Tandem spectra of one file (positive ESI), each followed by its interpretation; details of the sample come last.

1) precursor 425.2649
HIGH [over 30%] | 425.2645 [precursor] 123.0553 [C6H7N2O+] 141.0658 [C6H9N2O2+]
MID [5 to 30%] | 407.2534 [C22H35N2O5+ (loss of H2O)] 81.0449 [C4H5N2+]
LOW [up to 5%] | 113.0598 [C6H9O2+] 249.1849 [C16H25O2+] 85.0648 [C5H9O+] 125.0960 97.1017
Assignment: Formula only (level 4): C22H36N2O6, [M+H]+. It comes off at 227 s.

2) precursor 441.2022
HIGH [over 30%] | 177.0546 [C10H9O3+]
MID [5 to 30%] | 265.1547 [C14H21N2O3+] 145.0284 [C9H5O2+]
LOW [up to 5%] | 248.1286 [C14H18NO3+]
Assignment: Level 3: C24H28N2O6 | [M+H]+ | Diferuloyl putrescine or isomer | COc1cc(C=CC(=O)NCCCCNC(=O)C=Cc2ccc(O)c(OC)c2)ccc1O. It comes off at 228 s.

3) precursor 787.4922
HIGH [over 30%] | 86.0965 [C5H12N+] 187.1441 [C9H19N2O2+] 215.1393 [C10H19N2O3+] 242.1499 [C11H20N3O3+] 101.0710 [C4H9N2O+]
MID [5 to 30%] | 173.1286 [C8H17N2O2+] 397.2440 260.1606 [C11H22N3O4+] 243.1339 [C11H19N2O4+] 201.1231 [C9H17N2O3+]
Assignment: C36H67N8O11+; most likely C36H66N8O11 as [M+H]+. No structure assigned. It comes off at 229 s.

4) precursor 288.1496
HIGH [over 30%] | 144.0808 [C10H10N+] 145.0760 [C9H9N2+] 288.1496 [precursor]
Assignment: C19H18N3+; most likely C19H17N3 as [M+H]+. No structure assigned. Class: Indoles and derivatives. It comes off at 230 s.

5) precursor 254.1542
HIGH [over 30%] | 91.0543 [C7H7+] 254.1538 [precursor]
MID [5 to 30%] | 145.0885 [C10H11N+•] 105.0700 [C8H9+] 236.1432 [C17H18N+ (loss of H2O)] 117.0700 [C9H9+] 145.0648 [C10H9O+] 107.0492 [C7H7O+] 219.1171 [C17H15+ (loss of H2O + NH3)] 131.0854 [C10H11+]
Assignment: C17H20NO+; most likely C17H19NO as [M+H]+. No structure assigned. It comes off at 231 s.
Candidates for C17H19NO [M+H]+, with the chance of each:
2-amino-1,5-diphenylpentan-3-one, NC(Cc1ccccc1)C(=O)CCc1ccccc1, p=25%
something else, p=75%

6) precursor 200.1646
HIGH [over 30%] | 182.1540 [C11H20NO+ (loss of H2O)]
MID [5 to 30%] | 200.1644 [precursor] 81.0701 [C6H9+] 56.0500 [C3H6N+] 130.0652 95.0853 [C7H11+] 84.0808 [C5H10N+] 135.1167 [C10H15+ (loss of CH7NO2)] 147.1168 [C11H15+ (loss of 2 H2O + NH3)]
LOW [up to 5%] | 67.0547 [C5H7+]
Assignment: C11H22NO2+; most likely C11H21NO2 as [M+H]+. No structure assigned. It comes off at 233 s.
Candidates, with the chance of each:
11-iminoundecanoic acid, N=CCCCCCCCCCC(=O)O as [M+H]+, p=25%
11-amino-10-hydroxyundecanoic acid, NCC(O)CCCCCCCCC(=O)O as [M+H-H2O]+, p=8%
something else, p=67%

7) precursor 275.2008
HIGH [over 30%] | 275.2003 [precursor]
MID [5 to 30%] | 147.1168 [C11H15+] 133.1010 [C10H13+] 105.0699 [C8H9+] 119.0857 [C9H11+] 91.0542 [C7H7+] 257.1894 [C18H25O+ (loss of H2O)] 81.0699 [C6H9+] 131.0854 [C10H11+] 107.0854 [C8H11+]
Assignment: The ion is C18H27O2+. Class: Fatty Acyls. It comes off at 233 s.

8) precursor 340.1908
HIGH [over 30%] | 340.1908 [precursor] 91.0543 [C7H7+]
MID [5 to 30%] | 101.0597 [C5H9O2+] 249.1360 [C14H19NO3+•] 205.1013 [C16H13+] 162.0915 [C10H12NO+] 240.1383 [C16H18NO+] 322.1799 [C21H24NO2+ (loss of H2O)] 100.0757 [C5H10NO+] 145.0647 [C10H9O+]
Assignment: The ion is C21H26NO3+. It comes off at 234 s.

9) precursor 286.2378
HIGH [over 30%] | 186.1487 [C10H20NO2+] 100.1120 [C6H14N+] 72.0810 [C4H10N+] 168.1382 [C10H18NO+]
MID [5 to 30%] | 286.2374 [precursor] 86.0965 [C5H12N+] 200.1643 [C11H22NO2+ (loss of C5H10O)] 182.1538 [C11H20NO+]
LOW [up to 5%] | 56.0499
Assignment: The ion is C16H32NO3+. It comes off at 235 s.

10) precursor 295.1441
HIGH [over 30%] | 121.0647 [C8H9O+] 130.0650 [C9H8N+] 138.0912 [C8H12NO+]
MID [5 to 30%] | 295.1439 [precursor]
LOW [up to 5%] | 132.0807
Assignment: The ion is C18H19N2O2+. Class: Indoles and derivatives. It comes off at 236 s.

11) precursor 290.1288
HIGH [over 30%] | 130.0651 [C9H8N+] 290.1284 [precursor] 173.0709 [C10H9N2O+] 185.0708 [C11H9N2O+] 272.2007 245.1070 [C17H13N2+ (loss of CH3NO)]
MID [5 to 30%] | 197.0706 [C12H9N2O+ (loss of C6H7N)] 273.1014 [C18H13N2O+ (loss of NH3)] 174.0546 107.0729 [C7H9N+•]
Assignment: The ion is C18H16N3O+. It comes off at 236 s.
Candidates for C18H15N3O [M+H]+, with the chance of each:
2,2-bis(1H-indol-3-yl)acetamide, NC(=O)C(c1c[nH]c2ccccc12)c1c[nH]c2ccccc12, p=13%
O=C1CC2c3ccccc3NC2c2[nH]c3ccccc3c2N1, p=7%
O=C(NCc1c[nH]c2ccccc12)c1cc2ccccc2[nH]1 (in silico), p=5%
3-(1H-indol-3-ylmethyl)-1,3-dihydro-1,4-benzodiazepin-2-one, O=C1Nc2ccccc2C=NC1Cc1c[nH]c2ccccc12, p=4%
something else, p=71%

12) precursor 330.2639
HIGH [over 30%] | 312.2533 [C18H34NO3+ (loss of H2O)] 173.1169 [C9H17O3+] 294.2426 [C18H32NO2+ (loss of 2 H2O)] 330.2643 [precursor]
MID [5 to 30%] | 295.2269 [C18H31O3+ (loss of H2O + NH3)] 155.1065 [C9H15O2+] 109.1015 [C8H13+] 216.1595 [C11H22NO3+] 198.1485 [C11H20NO2+] 277.2163 [C18H29O2+ (loss of 2 H2O + NH3)]
Assignment: The ion is C18H36NO4+. It comes off at 237 s.

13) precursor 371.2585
HIGH [over 30%] | 353.2473 [C24H33O2+ (loss of H2O)] 371.2598 [precursor]
MID [5 to 30%] | 335.2361 [C24H31O+ (loss of 2 H2O)] 95.0855 [C7H11+] 157.1010 [C12H13+] 93.0700 [C7H9+] 159.1167 [C12H15+] 211.1483 [C16H19+] 135.1167 [C10H15+] 225.1643 [C17H21+]
Assignment: The ion is C24H35O3+. Class: Steroids and steroid derivatives. It comes off at 238 s.

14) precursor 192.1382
HIGH [over 30%] | 105.0698 [C8H9+ (loss of C4H9NO)] 122.0963 [C8H12N+ (loss of C4H6O)]
MID [5 to 30%] | 192.1380 [precursor] 71.0494 [C4H7O+]
Assignment: C12H18NO+; most likely C12H17NO as [M+H]+. No structure assigned. It comes off at 239 s.
Candidates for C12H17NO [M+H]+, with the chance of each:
N-Phenethylisobutyramide, CC(C)C(=O)NCCc1ccccc1, p=30%
C4 0 N-Acyl 2-phenylethylamine, CCCC(=O)NCCc1ccccc1, p=17%
something else, p=53%

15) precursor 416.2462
HIGH [over 30%] | 398.2365 [C21H36NO4S+ (loss of H2O)] 277.2159 [C18H29O2+] 416.2471 [precursor] 88.0393 [C3H6NO2+] 316.1583 [C15H26NO4S+] 93.0698 [C7H9+] 121.1010 [C9H13+] 244.1368 [C12H22NO2S+] 311.2030 [C18H31O2S+] 81.0701 [C6H9+]
Assignment: C21H38NO5S+; most likely C21H37NO5S as [M+H]+. No structure assigned. It comes off at 241 s.
Candidates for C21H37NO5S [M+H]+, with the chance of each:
CCCCCC(O)C(C=C=CCCCCCCCC(=O)O)SCC(N)C(=O)O (in silico), p=10%
something else, p=90%

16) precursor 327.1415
HIGH [over 30%] | 327.1410 [precursor] 223.0940 [C10H16NaO4+]
MID [5 to 30%] | 213.0732 [C8H14NaO5+] 227.0889 [C9H16NaO5+] 209.0779 [C9H14NaO4+]
LOW [up to 5%] | 95.0852 [C7H11+] 127.0362 [C4H8NaO3+] 93.0696 [C7H9+] 213.0553 121.0645 [C8H9O+]
Assignment: C14H24NaO7+; most likely C14H24O7 as [M+Na]+. No structure assigned. It comes off at 249 s.
Candidates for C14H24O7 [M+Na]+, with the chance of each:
CCOC(=O)CC(C)OC(=O)CC(C)OC(=O)CC(C)O, p=23%
6-[4-(4-hydroxybutanoyloxy)butanoyloxy]hexanoic acid, O=C(O)CCCCCOC(=O)CCCOC(=O)CCCO, p=3%
something else, p=74%

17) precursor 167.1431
HIGH [over 30%] | 167.1429 [precursor] 149.1324 [C11H17+ (loss of H2O)] 69.0702 [C5H9+ (loss of C6H10O)] 83.0856 [C6H11+ (loss of C5H8O)] 84.9597 107.0854 [C8H11+ (loss of C3H8O)] 93.0698 [C7H9+ (loss of C4H10O)]
MID [5 to 30%] | 81.0700 [C6H9+ (loss of C5H10O)] 95.0855 [C7H11+ (loss of C4H8O)] 109.1011 [C8H13+ (loss of C3H6O)]
Assignment: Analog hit: Citronellic acid | CC(C)=CCCC(C)CC(=O)O | [M+H-H2O]+ | delta +14.0157 | +CH2. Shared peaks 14, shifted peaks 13. That gives C11H19O+. Reads as one more CH2 (methylated form or homolog). It comes off at 249 s.

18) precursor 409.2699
HIGH [over 30%] | 409.2694 [precursor] 123.0552 [C6H7N2O+] 141.0657 [C6H9N2O2+]
MID [5 to 30%] | 391.2588 [C22H35N2O4+ (loss of H2O)]
LOW [up to 5%] | 81.0448 [C4H5N2+] 71.0494 [C4H7O+] 121.1010 [C9H13+] 135.1165 [C10H15+] 95.0854 69.0702
Assignment: Ion formula probably C22H37N2O5+. It comes off at 249 s.

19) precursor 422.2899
HIGH [over 30%] | 121.0647 [C8H9O+]
MID [5 to 30%] | 322.2012 [C18H28NO4+] 208.1329 [C12H18NO2+] 422.2901 [precursor] 236.1644 [C14H22NO2+]
LOW [up to 5%] | 350.2328 [C20H32NO4+ (loss of C4H8O)] 336.2159 [C19H30NO4+ (loss of C5H10O)] 202.1435 [C10H20NO3+]
Assignment: The ion is C24H40NO5+. It comes off at 250 s.

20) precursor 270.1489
HIGH [over 30%] | 121.0647 [C8H9O+]
MID [5 to 30%] | 138.0913 [C8H12NO+] 105.0699 [C8H9+] 270.1487 [precursor]
Assignment: Lipid FA 9:4 amide of tyramine (C17H19NO2, [M+H]+), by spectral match. It comes off at 251 s.

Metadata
Source given for the study: environmental samples
MS platform: Q Exactive
Method: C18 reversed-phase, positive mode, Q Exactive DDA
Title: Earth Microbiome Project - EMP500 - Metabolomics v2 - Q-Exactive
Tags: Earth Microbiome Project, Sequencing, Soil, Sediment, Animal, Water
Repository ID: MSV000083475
